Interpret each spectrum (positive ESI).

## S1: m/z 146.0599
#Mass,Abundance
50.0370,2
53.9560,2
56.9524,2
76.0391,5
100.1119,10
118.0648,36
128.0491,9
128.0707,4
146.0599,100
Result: Ion formula C9H8NO+; adduct and structure open. RT 2.7 min.
Peak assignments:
118.0648 C8H8N+
128.0491 C9H6N+
146.0599 C9H8NO+ (precursor)

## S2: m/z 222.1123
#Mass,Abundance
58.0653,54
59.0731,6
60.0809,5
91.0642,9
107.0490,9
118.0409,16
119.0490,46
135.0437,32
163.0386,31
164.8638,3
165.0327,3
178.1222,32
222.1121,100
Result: Ion formula C12H16NO3+; adduct and structure open. RT 2.8 min.
Peak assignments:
58.0653 C3H8N+
60.0809 C3H10N+
107.0490 C7H7O+
118.0409 C8H6O+•
119.0490 C8H7O+
135.0437 C8H7O2+
163.0386 C9H7O3+
178.1222 C11H16NO+
222.1121 C12H16NO3+ (precursor)

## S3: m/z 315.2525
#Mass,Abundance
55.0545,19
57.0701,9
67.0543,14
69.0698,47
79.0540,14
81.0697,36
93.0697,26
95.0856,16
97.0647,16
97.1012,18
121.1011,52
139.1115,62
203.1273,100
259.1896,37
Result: Dibutyl sebacate, C18H34O4, [M+H]+, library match (level 2). SMILES CCCCOC(=O)CCCCCCCCC(=O)OCCCC. RT 2.8 min.
Peak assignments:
55.0545 C4H7+
57.0701 C4H9+ from *CCCC
67.0543 C5H7+
69.0698 C5H9+
79.0540 C6H7+
81.0697 C6H9+
93.0697 C7H9+
95.0856 C7H11+
97.0647 C6H9O+
97.1012 C7H13+
121.1011 C9H13+
139.1115 C9H15O+
203.1273 C10H19O4+
259.1896 C14H27O4+ from *OC(=O)CCCCCCCCC(=O)OCCCC

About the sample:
MS platform: Q Exactive
Run type: blank
Title: BAAT knockout mouse metabolome
